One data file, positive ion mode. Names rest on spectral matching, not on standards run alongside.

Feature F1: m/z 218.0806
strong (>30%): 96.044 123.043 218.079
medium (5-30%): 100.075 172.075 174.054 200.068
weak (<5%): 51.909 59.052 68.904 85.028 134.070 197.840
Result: Composition C12H12NO3+; not identified further. Eluted at 60 s.
Peaks:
- 96.044 C5H6NO+ (loss of C7H6O2)
- 123.043 C7H7O2+ (loss of C5H5NO)
- 172.075 C11H10NO+ (loss of CH2O2)
- 174.054 C10H8NO2+ (loss of C2H4O)
- 218.079 C12H12NO3+ precursor

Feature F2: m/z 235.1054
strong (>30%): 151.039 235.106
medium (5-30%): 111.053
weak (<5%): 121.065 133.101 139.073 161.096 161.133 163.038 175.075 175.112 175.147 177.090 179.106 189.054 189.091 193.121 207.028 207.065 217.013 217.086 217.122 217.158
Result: No confident match or formula. Eluted at 88 s.

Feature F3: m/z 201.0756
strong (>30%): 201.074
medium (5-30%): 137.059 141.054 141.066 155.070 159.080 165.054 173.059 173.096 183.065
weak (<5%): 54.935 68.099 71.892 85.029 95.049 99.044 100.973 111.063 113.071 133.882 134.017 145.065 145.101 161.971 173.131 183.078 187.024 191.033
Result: Composition C9H13O5+; not identified further. Eluted at 93 s.
Peaks:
- 85.029 C4H5O2+ (loss of C5H8O3)
- 95.049 C6H7O+ (loss of C3H6O4)
- 99.044 C5H7O2+ (loss of C4H6O3)
- 137.059 C8H9O2+ (loss of CH2O2 + H2O)
- 141.054 C7H9O3+ (loss of C2H4O2)
- 155.070 C8H11O3+ (loss of CH2O2)
- 165.054 C9H9O3+ (loss of 2 H2O)
- 183.065 C9H11O4+ (loss of H2O)
- 201.074 C9H13O5+ precursor

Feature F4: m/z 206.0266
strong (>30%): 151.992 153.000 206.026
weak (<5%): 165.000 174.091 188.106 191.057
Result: Tentative composition C10H8NO2S+. Another ion of the same compound would help confirm this. Eluted at 142 s.
Peaks:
- 151.992 C7H4O2S+•
- 153.000 C7H5O2S+ (loss of C3H3N)
- 206.026 C10H8NO2S+ precursor

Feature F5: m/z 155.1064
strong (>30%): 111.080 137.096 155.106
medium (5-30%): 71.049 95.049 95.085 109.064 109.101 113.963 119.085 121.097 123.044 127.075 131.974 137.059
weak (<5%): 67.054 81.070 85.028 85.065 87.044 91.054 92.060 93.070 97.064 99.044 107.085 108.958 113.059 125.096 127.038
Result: Composition C9H15O2+; not identified further. Eluted at 221 s.
Peaks:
- 67.054 C5H7+ (loss of C4H8O2)
- 71.049 C4H7O+ (loss of C5H8O)
- 81.070 C6H9+ (loss of C3H6O2)
- 85.028 C4H5O2+ (loss of C5H10)
- 85.065 C5H9O+ (loss of C4H6O)
- 91.054 C7H7+ (loss of C2H8O2)
- 93.070 C7H9+ (loss of C2H6O2)
- 95.049 C6H7O+ (loss of C3H8O)
- 95.085 C7H11+ (loss of C2H4O2)
- 99.044 C5H7O2+ (loss of C4H8)
- 109.064 C7H9O+ (loss of C2H6O)
- 109.101 C8H13+ (loss of CH2O2)
- 111.080 C7H11O+ (loss of C2H4O)
- 113.059 C6H9O2+ (loss of C3H6)
- 119.085 C9H11+ (loss of 2 H2O)
- 125.096 C8H13O+ (loss of CH2O)
- 127.075 C7H11O2+ (loss of C2H4)
- 137.096 C9H13O+ (loss of H2O)
- 155.106 C9H15O2+ precursor

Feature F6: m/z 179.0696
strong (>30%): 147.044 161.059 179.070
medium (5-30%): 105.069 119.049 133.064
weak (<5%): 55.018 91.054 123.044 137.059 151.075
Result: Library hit: Coniferyl aldehyde; C10H10O3; [M+H]+; COc1cc(C=CC=O)ccc1O. (Benzenoids > Phenols). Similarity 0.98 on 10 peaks. Eluted at 271 s.
Peaks:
- 55.018 C3H3O+ (loss of C7H8O2)
- 91.054 C7H7+ benzyl/tropylium
- 105.069 C8H9+ (loss of C2H2O3)
- 119.049 C8H7O+ (loss of C2H4O2)
- 123.044 C7H7O2+ (loss of C3H4O)
- 133.064 C9H9O+ (loss of CH2O2)
- 147.044 C9H7O2+ coumaroyl acylium
- 151.075 C9H11O2+ (loss of CO)
- 161.059 C10H9O2+ (loss of H2O)
- 179.070 C10H11O3+ precursor

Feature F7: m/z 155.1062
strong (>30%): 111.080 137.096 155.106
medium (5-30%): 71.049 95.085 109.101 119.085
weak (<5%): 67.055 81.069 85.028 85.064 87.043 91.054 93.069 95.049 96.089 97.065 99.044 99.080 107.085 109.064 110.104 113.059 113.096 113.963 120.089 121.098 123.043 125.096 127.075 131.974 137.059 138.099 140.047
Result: Likely formula C9H14O2 ([M+H]+, ion C9H15O2+). Eluted at 308 s.
Peaks:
- 67.055 C5H7+ (loss of C4H8O2)
- 71.049 C4H7O+ (loss of C5H8O)
- 81.069 C6H9+ (loss of C3H6O2)
- 87.043 C4H7O2+ (loss of C5H8)
- 91.054 C7H7+ (loss of C2H8O2)
- 93.069 C7H9+ (loss of C2H6O2)
- 95.049 C6H7O+ (loss of C3H8O)
- 95.085 C7H11+ (loss of C2H4O2)
- 109.064 C7H9O+ (loss of C2H6O)
- 109.101 C8H13+ (loss of CH2O2)
- 111.080 C7H11O+ (loss of C2H4O)
- 113.059 C6H9O2+ (loss of C3H6)
- 119.085 C9H11+ (loss of 2 H2O)
- 125.096 C8H13O+ (loss of CH2O)
- 137.096 C9H13O+ (loss of H2O)
- 155.106 C9H15O2+ precursor

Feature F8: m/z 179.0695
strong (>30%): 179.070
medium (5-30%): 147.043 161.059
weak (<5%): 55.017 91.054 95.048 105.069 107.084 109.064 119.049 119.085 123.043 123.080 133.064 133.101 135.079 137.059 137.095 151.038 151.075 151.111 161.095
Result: Likely formula C10H10O3 ([M+H]+, ion C10H11O3+). Eluted at 313 s.
Peaks:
- 105.069 C8H9+ (loss of C2H2O3)
- 119.049 C8H7O+ (loss of C2H4O2)
- 123.043 C7H7O2+ (loss of C3H4O)
- 133.064 C9H9O+ (loss of CH2O2)
- 137.059 C8H9O2+ (loss of C2H2O)
- 147.043 C9H7O2+ (loss of CH4O)
- 151.075 C9H11O2+ (loss of CO)
- 161.059 C10H9O2+ (loss of H2O)
- 179.070 C10H11O3+ precursor

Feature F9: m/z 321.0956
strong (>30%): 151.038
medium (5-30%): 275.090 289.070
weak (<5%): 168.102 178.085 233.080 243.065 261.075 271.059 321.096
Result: Likely formula C16H16O7 ([M+H]+, ion C16H17O7+). Class: Benzopyrans. Eluted at 314 s.
Peaks:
- 151.038 C8H7O3+ (loss of C8H10O4)
- 261.075 C14H13O5+ (loss of C2H4O2)
- 275.090 C15H15O5+ (loss of CH2O2)
- 289.070 C15H13O6+ (loss of CH4O)
- 321.096 C16H17O7+ precursor

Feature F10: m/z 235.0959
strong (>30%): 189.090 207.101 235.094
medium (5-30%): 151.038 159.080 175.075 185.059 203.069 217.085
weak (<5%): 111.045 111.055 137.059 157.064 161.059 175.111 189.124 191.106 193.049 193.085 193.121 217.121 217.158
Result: Composition C13H15O4+; not identified further. Eluted at 329 s.
Peaks:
- 151.038 C8H7O3+ (loss of C5H8O)
- 159.080 C11H11O+ (loss of C2H4O3)
- 175.075 C11H11O2+ (loss of C2H4O2)
- 185.059 C12H9O2+ (loss of CH6O2)
- 189.090 C12H13O2+ (loss of CH2O2)
- 193.085 C11H13O3+ (loss of C2H2O)
- 203.069 C12H11O3+ (loss of CH4O)
- 207.101 C12H15O3+ (loss of CO)
- 217.085 C13H13O3+ (loss of H2O)
- 235.094 C13H15O4+ precursor

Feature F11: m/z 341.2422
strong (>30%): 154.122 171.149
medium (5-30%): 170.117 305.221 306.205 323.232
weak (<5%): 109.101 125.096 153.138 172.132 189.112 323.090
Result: Likely formula C18H32N2O4 ([M+H]+, ion C18H33N2O4+). Eluted at 331 s.
Peaks:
- 153.138 C9H17N2+ (loss of C9H16O4)
- 154.122 C9H16NO+ (loss of C9H17NO3)
- 170.117 C9H16NO2+ (loss of C9H17NO2)
- 171.149 C9H19N2O+ (loss of C9H14O3)
- 305.221 C18H29N2O2+ (loss of 2 H2O)
- 306.205 C18H28NO3+ (loss of H2O + NH3)
- 323.232 C18H31N2O3+ (loss of H2O)

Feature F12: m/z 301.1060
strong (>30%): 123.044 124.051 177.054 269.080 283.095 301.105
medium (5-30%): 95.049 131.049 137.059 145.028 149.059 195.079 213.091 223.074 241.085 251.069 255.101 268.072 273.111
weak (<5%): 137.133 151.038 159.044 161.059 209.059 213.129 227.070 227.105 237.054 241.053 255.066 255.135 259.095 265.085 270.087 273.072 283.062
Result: Likely formula C17H16O5 ([M+H]+, ion C17H17O5+). Eluted at 341 s.
Chance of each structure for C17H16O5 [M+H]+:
- COc1cc(C=C(C=O)Oc2ccccc2OC)ccc1O: 42%
- 2,3-bis(4-hydroxy-3-methoxyphenyl)prop-2-enal, COc1cc(C=C(C=O)c2ccc(O)c(OC)c2)ccc1O: 3%
- none of these: 55%
Peaks:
- 95.049 C6H7O+
- 123.044 C7H7O2+ (loss of C10H10O3)
- 124.051 C7H8O2+•
- 131.049 C9H7O+ (loss of C8H10O4)
- 137.059 C8H9O2+ (loss of C9H8O3)
- 145.028 C9H5O2+ (loss of C8H12O3)
- 149.059 C9H9O2+ (loss of C8H8O3)
- 177.054 C10H9O3+ (loss of C7H8O2)
- 195.079 C14H11O+ (loss of C3H6O4)
- 213.091 C14H13O2+ (loss of C3H4O3)
- 223.074 C15H11O2+ (loss of C2H6O3)
- 241.085 C15H13O3+ (loss of C2H4O2)
- 251.069 C16H11O3+ (loss of CH6O2)
- 255.101 C16H15O3+ (loss of CH2O2)
- 259.095 C15H15O4+ (loss of C2H2O)
- 269.080 C16H13O4+ (loss of CH4O)
- 273.111 C16H17O4+ (loss of CO)
- 283.095 C17H15O4+ (loss of H2O)
- 301.105 C17H17O5+ precursor

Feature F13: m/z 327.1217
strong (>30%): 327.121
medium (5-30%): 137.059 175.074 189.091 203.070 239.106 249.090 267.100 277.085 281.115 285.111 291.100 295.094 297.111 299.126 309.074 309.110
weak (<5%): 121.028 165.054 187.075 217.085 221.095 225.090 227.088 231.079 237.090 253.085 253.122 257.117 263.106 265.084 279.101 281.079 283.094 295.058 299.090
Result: Composition C19H19O5+; not identified further. Eluted at 349 s.
Peaks:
- 121.028 C7H5O2+
- 137.059 C8H9O2+ (loss of C11H10O3)
- 165.054 C9H9O3+ (loss of C10H10O2)
- 175.074 C11H11O2+ (loss of C8H8O3)
- 187.075 C12H11O2+ (loss of C7H8O3)
- 189.091 C12H13O2+ (loss of C7H6O3)
- 203.070 C12H11O3+ (loss of C7H8O2)
- 217.085 C13H13O3+ (loss of C6H6O2)
- 221.095 C16H13O+ (loss of C3H6O4)
- 225.090 C15H13O2+ (loss of C4H6O3)
- 231.079 C17H11O+ (loss of C2H8O4)
- 237.090 C16H13O2+ (loss of C3H6O3)
- 239.106 C16H15O2+ (loss of C3H4O3)
- 249.090 C17H13O2+ (loss of C2H6O3)
- 253.085 C16H13O3+ (loss of C3H6O2)
- 253.122 C17H17O2+ (loss of C2H2O3)
- 257.117 C16H17O3+ (loss of C3H2O2)
- 263.106 C18H15O2+ (loss of CH2O2 + H2O)
- 265.084 C17H13O3+ (loss of C2H6O2)
- 267.100 C17H15O3+ (loss of C2H4O2)
- 277.085 C18H13O3+ (loss of CH6O2)
- 279.101 C18H15O3+ (loss of CH4O2)
- 281.079 C17H13O4+ (loss of C2H6O)
- 281.115 C18H17O3+ (loss of CH2O2)
- 283.094 C17H15O4+ (loss of C2H4O)
- 285.111 C17H17O4+ (loss of C2H2O)
- 291.100 C19H15O3+ (loss of 2 H2O)
- 297.111 C18H17O4+ (loss of CH2O)
- 299.090 C17H15O5+ (loss of C2H4)
- 299.126 C18H19O4+ (loss of CO)
- 309.110 C19H17O4+ (loss of H2O)
- 327.121 C19H19O5+ precursor

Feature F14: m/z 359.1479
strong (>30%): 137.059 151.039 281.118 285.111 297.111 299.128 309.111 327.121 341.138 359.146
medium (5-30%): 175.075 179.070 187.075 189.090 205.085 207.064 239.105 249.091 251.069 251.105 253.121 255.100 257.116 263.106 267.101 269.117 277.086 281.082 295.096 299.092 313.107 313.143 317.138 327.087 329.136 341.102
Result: Composition C20H23O6+; not identified further. Eluted at 350 s.
Peaks:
- 137.059 C8H9O2+
- 151.039 C8H7O3+
- 175.075 C11H11O2+ (loss of C9H12O4)
- 179.070 C10H11O3+ (loss of C10H12O3)
- 187.075 C12H11O2+ (loss of C8H12O4)
- 189.090 C12H13O2+ (loss of C8H10O4)
- 205.085 C12H13O3+ (loss of C8H10O3)
- 207.064 C11H11O4+ (loss of C9H12O2)
- 239.105 C16H15O2+ (loss of C4H8O4)
- 251.105 C17H15O2+ (loss of C3H8O4)
- 253.121 C17H17O2+ (loss of C3H6O4)
- 255.100 C16H15O3+ (loss of C4H8O3)
- 257.116 C16H17O3+ (loss of C4H6O3)
- 263.106 C18H15O2+ (loss of C2H8O4)
- 267.101 C17H15O3+ (loss of C3H8O3)
- 269.117 C17H17O3+ (loss of C3H6O3)
- 277.086 C18H13O3+ (loss of C2H10O3)
- 285.111 C17H17O4+ (loss of C3H6O2)
- 295.096 C18H15O4+ (loss of C2H8O2)
- 297.111 C18H17O4+ (loss of C2H6O2)
- 299.128 C18H19O4+ (loss of C2H4O2)
- 309.111 C19H17O4+ (loss of CH6O2)
- 313.143 C19H21O4+ (loss of CH2O2)
- 317.138 C18H21O5+ (loss of C2H2O)
- 327.121 C19H19O5+ (loss of CH4O)
- 329.136 C19H21O5+ (loss of CH2O)
- 359.146 C20H23O6+ precursor

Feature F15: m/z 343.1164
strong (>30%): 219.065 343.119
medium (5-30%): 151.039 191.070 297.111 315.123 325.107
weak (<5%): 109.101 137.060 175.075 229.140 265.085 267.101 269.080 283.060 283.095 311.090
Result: Composition C19H19O6+; not identified further. Eluted at 355 s.
Peaks:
- 151.039 C8H7O3+ (loss of C11H12O3)
- 191.070 C11H11O3+ (loss of C8H8O3)
- 219.065 C12H11O4+ (loss of C7H8O2)
- 283.095 C17H15O4+ (loss of C2H4O2)
- 297.111 C18H17O4+ (loss of CH2O2)
- 343.119 C19H19O6+ precursor

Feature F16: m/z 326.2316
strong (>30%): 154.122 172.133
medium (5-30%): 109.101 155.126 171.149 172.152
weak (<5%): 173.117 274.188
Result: Likely formula C18H31NO4 ([M+H]+, ion C18H32NO4+). Eluted at 362 s.
Peaks:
- 109.101 C8H13+
- 154.122 C9H16NO+ (loss of C9H16O3)
- 172.133 C9H18NO2+ (loss of C9H14O2)

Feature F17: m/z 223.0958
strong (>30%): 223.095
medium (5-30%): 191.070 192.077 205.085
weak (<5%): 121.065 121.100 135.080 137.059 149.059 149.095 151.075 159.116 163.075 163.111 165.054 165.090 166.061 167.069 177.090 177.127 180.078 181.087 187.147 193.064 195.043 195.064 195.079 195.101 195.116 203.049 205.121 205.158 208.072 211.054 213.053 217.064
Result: Likely formula C12H14O4 ([M+H]+, ion C12H15O4+). Eluted at 366 s.
Chance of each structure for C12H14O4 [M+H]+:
- 3-(2,4,5-Trimethoxyphenyl)-2-propenal, COc1cc(OC)c(OC)cc1C=CC=O: 38%
- none of these: 62%
Peaks:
- 121.065 C8H9O+ (loss of C4H6O3)
- 121.100 C9H13+ (loss of C3H2O4)
- 135.080 C9H11O+ (loss of C3H4O3)
- 137.059 C8H9O2+ (loss of C4H6O2)
- 149.059 C9H9O2+ (loss of C3H6O2)
- 149.095 C10H13O+ (loss of C2H2O3)
- 151.075 C9H11O2+ (loss of C3H4O2)
- 163.075 C10H11O2+ (loss of C2H4O2)
- 165.054 C9H9O3+ (loss of C3H6O)
- 165.090 C10H13O2+ (loss of C2H2O2)
- 166.061 C9H10O3+•
- 167.069 C9H11O3+ (loss of C3H4O)
- 177.090 C11H13O2+ (loss of CH2O2)
- 180.078 C10H12O3+•
- 191.070 C11H11O3+ (loss of CH4O)
- 192.077 C11H12O3+•
- 195.064 C10H11O4+ (loss of C2H4)
- 195.101 C11H15O3+ (loss of CO)
- 205.085 C12H13O3+ (loss of H2O)
- 208.072 C11H12O4+•
- 223.095 C12H15O4+ precursor

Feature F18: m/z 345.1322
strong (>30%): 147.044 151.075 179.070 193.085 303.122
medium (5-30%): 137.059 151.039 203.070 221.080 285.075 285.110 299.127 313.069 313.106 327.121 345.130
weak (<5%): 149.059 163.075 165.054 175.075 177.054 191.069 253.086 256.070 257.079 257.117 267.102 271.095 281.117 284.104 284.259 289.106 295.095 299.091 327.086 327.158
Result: Likely formula C19H20O6 ([M+H]+, ion C19H21O6+). Eluted at 367 s.
Peaks:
- 137.059 C8H9O2+
- 147.044 C9H7O2+ (loss of C10H14O4)
- 151.039 C8H7O3+ (loss of C11H14O3)
- 151.075 C9H11O2+ (loss of C10H10O4)
- 179.070 C10H11O3+ (loss of C9H10O3)
- 193.085 C11H13O3+ (loss of C8H8O3)
- 203.070 C12H11O3+ (loss of C7H10O3)
- 221.080 C12H13O4+ (loss of C7H8O2)
- 285.075 C16H13O5+ (loss of C3H8O)
- 285.110 C17H17O4+ (loss of C2H4O2)
- 289.106 C16H17O5+ (loss of C3H4O)
- 299.091 C17H15O5+ (loss of C2H6O)
- 299.127 C18H19O4+ (loss of CH2O2)
- 303.122 C17H19O5+ (loss of C2H2O)
- 313.106 C18H17O5+ (loss of CH4O)
- 327.121 C19H19O5+ (loss of H2O)
- 345.130 C19H21O6+ precursor

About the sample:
Source given for the study: environmental samples
MS platform: LTQ Orbitrap Elite
Material: sea spray aerosol on filter
Title: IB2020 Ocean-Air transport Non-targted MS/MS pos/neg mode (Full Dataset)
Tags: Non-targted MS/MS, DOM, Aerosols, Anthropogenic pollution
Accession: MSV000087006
